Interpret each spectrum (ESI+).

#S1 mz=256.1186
ABUNDANT (over 25%): 164.107 [C10H14NO+ loss of C2H4O4],192.102 [C11H14NO2+ loss of CH2O2 + H2O],210.113 [C11H16NO3+ loss of CH2O2] | LESS ABUNDANT (5 to 25%): 82.065 [C5H8N+],85.065 [C5H9O+],94.065 [C6H8N+],120.081 [C8H10N+],122.060 [C7H8NO+],134.097 [C9H12N+],136.112 [C9H14N+],146.096 [C10H12N+],148.112 [C10H14N+],238.108 [C12H16NO4+ loss of H2O] | LOW ABUNDANCE (up to 5%): 83.049,110.060 [C6H8NO+],152.107 [C9H14NO+],166.123 [C10H16NO+ loss of C2H2O4],232.928
ID: Likely formula C12H17NO5 ([M+H]+, ion C12H18NO5+). Retention 2.0 min.
Ranked candidates for C12H17NO5 [M+H]+: O=Cc1ccc(CO)n1CCCCC(O)C(=O)O (in silico) 0.15 | not listed 0.85

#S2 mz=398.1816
ABUNDANT (over 25%): 152.071 [C8H10NO2+],236.128 [C13H18NO3+] | LESS ABUNDANT (5 to 25%): 83.049 [C5H7O+],85.029 [C4H5O2+],97.029 [C5H5O2+],110.060 [C6H8NO+],124.076 [C7H10NO+],127.039 [C6H7O3+],190.123 [C12H16NO+],206.081 [C11H12NO3+],208.133 [C12H18NO2+],218.118 [C13H16NO2+],278.103 [C14H16NO5+],296.113 [C14H18NO6+],362.160 [C19H24NO6+ loss of 2 H2O],380.171 [C19H26NO7+ loss of H2O] | LOW ABUNDANCE (up to 5%): 109.029 [C6H5O2+],398.181 [C19H28NO8+ precursor]
ID: Composition C19H28NO8+; not identified further. Retention 2.3 min.

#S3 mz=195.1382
ABUNDANT (over 25%): 135.117 [C10H15+ loss of C2H4O2] | LESS ABUNDANT (5 to 25%): 93.070 [C7H9+],107.086 [C8H11+ loss of C4H8O2],149.060,153.128 [C10H17O+ loss of C2H2O],177.055,195.137 [C12H19O2+ precursor] | LOW ABUNDANCE (up to 5%): 109.065,123.081 [C8H11O+ loss of C4H8O]
ID: Composition C12H19O2+; not identified further. Retention 2.3 min.

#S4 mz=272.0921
ABUNDANT (over 25%): 198.091 [C13H12NO+ loss of C2H2O3],226.087 [C14H12NO2+ loss of CH2O2],244.097 [C14H14NO3+ loss of CO] | LESS ABUNDANT (5 to 25%): 181.065 [C13H9O+ loss of C2H5NO3] | LOW ABUNDANCE (up to 5%): 80.050,131.049,183.068,196.076,272.091 [C15H14NO4+ precursor]
ID: Composition C15H14NO4+; not identified further. Likely class: Carboxylic acids and derivatives. Retention 2.2 min.
Ranked candidates for C15H13NO4 [M+H]+: O=Cc1ccc2n1C(Cc1ccc(O)cc1)C(=O)OC2 0.12 | not listed 0.88

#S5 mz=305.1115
ABUNDANT (over 25%): 206.043 [C8H9NNaO4+ loss of C5H9NO],305.111 [C13H18N2NaO5+ precursor] | LESS ABUNDANT (5 to 25%): 156.081 [C11H10N+],188.032 [C8H7NNaO3+] | LOW ABUNDANCE (up to 5%): 146.082 [C6H12NO3+],232.096 [C13H14NO3+ loss of H4NNaO2],259.107 [C12H16N2NaO3+ loss of CH2O2],287.102 [C13H16N2NaO4+ loss of H2O]
ID: Likely formula C13H18N2O5 ([M+Na]+, ion C13H18N2NaO5+). Likely class: Carboxylic acids and derivatives. Retention 2.0 min.
Ranked candidates for C13H18N2O5 [M+Na]+: Cc1cc(O)cc(=O)n1CC(=O)NC(C(=O)O)C(C)C 0.18 | not listed 0.82

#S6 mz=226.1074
ABUNDANT (over 25%): 101.060 [C5H9O2+],108.044 [C6H6NO+],180.102 [C10H14NO2+ loss of CH2O2],208.097 [C11H14NO3+ loss of H2O] | LESS ABUNDANT (5 to 25%): 80.050 [C5H6N+],120.081 [C8H10N+],122.060 [C7H8NO+],148.076 [C9H10NO+ loss of C2H6O3],150.091 [C9H12NO+ loss of C2H4O3],162.091 [C10H12NO+ loss of CH2O2 + H2O] | LOW ABUNDANCE (up to 5%): 83.049,84.960,162.007
ID: Likely formula C11H15NO4 ([M+H]+, ion C11H16NO4+). Retention 2.2 min.
Ranked candidates for C11H15NO4 [M+H]+: 5-[2-formyl-5-(hydroxymethyl)pyrrol-1-yl]pentanoic acid, O=Cc1ccc(CO)n1CCCCC(=O)O (in silico) 0.11 | not listed 0.89

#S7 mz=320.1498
ABUNDANT (over 25%): 167.034 [C8H7O4+],223.097 [C12H15O4+ loss of C5H7NO],302.139 [C17H20NO4+ loss of H2O],320.149 [C17H22NO5+ precursor] | LESS ABUNDANT (5 to 25%): 112.076 [C6H10NO+],125.023 [C6H5O3+],205.086 [C12H13O3+],259.121 [C15H17NO3+•],260.129 [C15H18NO3+ loss of C2H4O2] | LOW ABUNDANCE (up to 5%): 136.111 [C9H14N+],175.086,180.102 [C10H14NO2+],181.086 [C10H13O3+],209.884,228.103 [C14H14NO2+ loss of C3H8O3]
ID: Likely formula C17H21NO5 ([M+H]+, ion C17H22NO5+). Retention 2.1 min.

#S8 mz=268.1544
ABUNDANT (over 25%): 250.144 [C14H20NO3+ loss of H2O],268.155 [C14H22NO4+ precursor] | LESS ABUNDANT (5 to 25%): 150.092 [C9H12NO+],183.065 [C9H11O4+ loss of C5H11N],226.144 [C12H20NO3+ loss of C2H2O],227.092 | LOW ABUNDANCE (up to 5%): 101.060 [C5H9O2+]
ID: Tentative composition C14H22NO4+. Retention 2.1 min.

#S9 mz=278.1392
ABUNDANT (over 25%): 111.044 [C6H7O2+],168.102 [C9H14NO2+] | LESS ABUNDANT (5 to 25%): 83.049 [C5H7O+],150.092 [C9H12NO+],278.139 [C15H20NO4+ precursor]
ID: Likely formula C15H19NO4 ([M+H]+, ion C15H20NO4+). Retention 2.1 min.

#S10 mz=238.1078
ABUNDANT (over 25%): 122.060 [C7H8NO+],164.107 [C10H14NO+ loss of C2H2O3],192.102 [C11H14NO2+ loss of CH2O2] | LESS ABUNDANT (5 to 25%): 82.065 [C5H8N+],83.049 [C5H7O+],85.065 [C5H9O+],94.065 [C6H8N+],96.081 [C6H10N+],110.060 [C6H8NO+],118.065 [C8H8N+],120.081 [C8H10N+],136.112 [C9H14N+],146.097 [C10H12N+ loss of C2H4O4],148.112 [C10H14N+ loss of C2H2O4],188.071 [C11H10NO2+ loss of CH6O2],210.113 [C11H16NO3+ loss of CO],238.108 [C12H16NO4+ precursor] | LOW ABUNDANCE (up to 5%): 108.045 [C6H6NO+]
ID: Composition C12H16NO4+; not identified further. Retention 2.0 min.

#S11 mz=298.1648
ABUNDANT (over 25%): 280.155 [C15H22NO4+ loss of H2O],298.165 [C15H24NO5+ precursor] | LESS ABUNDANT (5 to 25%): 234.149 [C14H20NO2+ loss of CH2O2 + H2O],252.160 [C14H22NO3+ loss of CH2O2],256.154 [C13H22NO4+ loss of C2H2O] | LOW ABUNDANCE (up to 5%): 150.091 [C9H12NO+]
ID: Likely formula C15H23NO5 ([M+H]+, ion C15H24NO5+). Retention 1.9 min.

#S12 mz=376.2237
ABUNDANT (over 25%): 334.213 [C18H28N3O3+ loss of C2H2O],376.224 [C20H30N3O4+ precursor] | LESS ABUNDANT (5 to 25%): 209.129 [C11H17N2O2+],266.186 [C14H24N3O2+] | LOW ABUNDANCE (up to 5%): 125.071,308.197 [C16H26N3O3+ loss of C4H4O]
ID: Likely formula C20H29N3O4 ([M+H]+, ion C20H30N3O4+). Retention 2.2 min.

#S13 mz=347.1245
ABUNDANT (over 25%): 139.050 [C6H7N2O2+],167.070 [C9H11O3+],209.081 [C11H13O4+] | LESS ABUNDANT (5 to 25%): 121.040 [C6H5N2O+],167.034 [C8H7O4+],177.055 [C10H9O3+],191.070 [C11H11O3+],347.124 [C17H19N2O6+ precursor] | LOW ABUNDANCE (up to 5%): 135.044
ID: Likely formula C17H18N2O6 ([M+H]+, ion C17H19N2O6+). Retention 2.0 min.

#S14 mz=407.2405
ABUNDANT (over 25%): 164.107 [C10H14NO+],230.139 [C11H20NO4+],271.202 [C14H27N2O3+],323.197 [C17H27N2O4+ loss of CH8O4],353.207 [C18H29N2O5+ loss of 3 H2O],371.218 [C18H31N2O6+ loss of 2 H2O] | LESS ABUNDANT (5 to 25%): 86.097 [C5H12N+],112.112 [C7H14N+],152.107 [C9H14NO+],196.134 [C11H18NO2+],210.112 [C11H16NO3+],212.128 [C11H18NO3+],245.187 [C12H25N2O3+],248.149 [C11H22NO5+],389.231 [C18H33N2O7+ loss of H2O],407.238 [C18H35N2O8+ precursor] | LOW ABUNDANCE (up to 5%): 85.065 [C5H9O+],311.197 [C16H27N2O4+ loss of C2H8O4]
ID: Likely formula C18H34N2O8 ([M+H]+, ion C18H35N2O8+). Likely class: Carboxylic acids and derivatives. Retention 2.0 min.

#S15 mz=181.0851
ABUNDANT (over 25%): 107.086 [C8H11+ loss of C2H2O3],125.060 [C7H9O2+ loss of C3H4O],135.081 [C9H11O+ loss of CH2O2],181.086 [C10H13O3+ precursor] | LESS ABUNDANT (5 to 25%): 79.055 [C6H7+],91.054 [C7H7+ loss of C3H6O3],93.070 [C7H9+ loss of C3H4O3],95.049 [C6H7O+ loss of C4H6O2],97.065 [C6H9O+ loss of C4H4O2],99.044 [C5H7O2+ loss of C5H6O],111.968,117.070 [C9H9+ loss of CH2O2 + H2O],135.092,139.075 [C8H11O2+ loss of C2H2O],140.068,144.092,163.075 [C10H11O2+ loss of H2O],163.087
ID: Composition C10H13O3+; not identified further. Retention 1.8 min.

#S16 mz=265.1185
ABUNDANT (over 25%): 148.039 [C8H6NO2+],191.118 [C11H15N2O+ loss of C2H2O3],219.113 [C12H15N2O2+ loss of CH2O2] | LESS ABUNDANT (5 to 25%): 84.081 [C5H10N+],120.044 [C7H6NO+],120.081 [C8H10N+] | LOW ABUNDANCE (up to 5%): 108.044 [C6H6NO+],149.071 [C8H9N2O+],162.092,265.120 [C13H17N2O4+ precursor]
ID: Likely formula C13H16N2O4 ([M+H]+, ion C13H17N2O4+). Likely class: Carboxylic acids and derivatives. Retention 2.0 min.

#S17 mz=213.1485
ABUNDANT (over 25%): 97.065 [C6H9O+],135.117 [C10H15+ loss of C2H6O3] | LESS ABUNDANT (5 to 25%): 107.086 [C8H11+],123.080 [C8H11O+ loss of C4H10O2],153.127 [C10H17O+ loss of C2H4O2],195.138 [C12H19O2+ loss of H2O] | LOW ABUNDANCE (up to 5%): 93.070 [C7H9+],95.086 [C7H11+],109.065,141.091 [C8H13O2+ loss of C4H8O]
ID: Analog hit: delta-Decalactone | CCCCCC1CCCC(=O)O1 | [M+H]+ | delta +42.0106 | +C2H2O. That gives C12H20O3 ([M+H]+). Reads as an acetyl group added. The formula is firmer than the structure. Retention 2.3 min.

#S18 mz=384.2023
ABUNDANT (over 25%): 150.091 [C9H12NO+],192.102 [C11H14NO2+],246.113,264.123 [C14H18NO4+],282.134 [C14H20NO5+],348.181 [C19H26NO5+ loss of 2 H2O],366.191 [C19H28NO6+ loss of H2O],384.202 [C19H30NO7+ precursor] | LESS ABUNDANT (5 to 25%): 85.065 [C5H9O+],134.097 [C9H12N+],174.092 [C11H12NO+],176.107 [C11H14NO+],186.092 [C12H12NO+],200.107 [C13H14NO+],204.102 [C12H14NO2+],218.118 [C13H16NO2+],228.102,300.144 [C14H22NO6+ loss of C5H8O]
ID: Likely formula C19H29NO7 ([M+H]+, ion C19H30NO7+). Retention 2.2 min.

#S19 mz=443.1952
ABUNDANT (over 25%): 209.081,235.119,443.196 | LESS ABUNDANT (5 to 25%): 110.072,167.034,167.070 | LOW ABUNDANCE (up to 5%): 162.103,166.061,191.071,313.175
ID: Unassigned. Retention 1.9 min.

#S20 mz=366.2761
ABUNDANT (over 25%): 194.117 [C11H16NO2+],278.175 [C16H24NO3+ loss of C4H12N2],349.249 [C20H33N2O3+ loss of NH3],366.275 [C20H36N3O3+ precursor] | LESS ABUNDANT (5 to 25%): 110.097 [C7H12N+],140.069,193.135 [C11H17N2O+],211.144 [C11H19N2O2+],246.197 [C15H24N3+],250.146 [C14H20NO3+],250.180 [C15H24NO2+],280.190 [C16H26NO3+ loss of C4H10N2],295.202 [C16H27N2O3+ loss of C4H9N],320.133,321.254 [C19H33N2O2+ loss of CH3NO],348.265 [C20H34N3O2+ loss of H2O],349.211 | LOW ABUNDANCE (up to 5%): 84.081 [C5H10N+]
ID: Tentative composition C20H36N3O3+. Retention 2.2 min.

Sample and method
Source: Bacillus subtilis
MS platform: Q Exactive
Study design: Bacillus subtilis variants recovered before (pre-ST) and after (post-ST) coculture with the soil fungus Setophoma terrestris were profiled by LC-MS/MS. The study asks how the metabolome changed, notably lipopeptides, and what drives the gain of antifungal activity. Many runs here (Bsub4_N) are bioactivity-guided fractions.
Study: Bacillus-Fungus interaction IV
MassIVE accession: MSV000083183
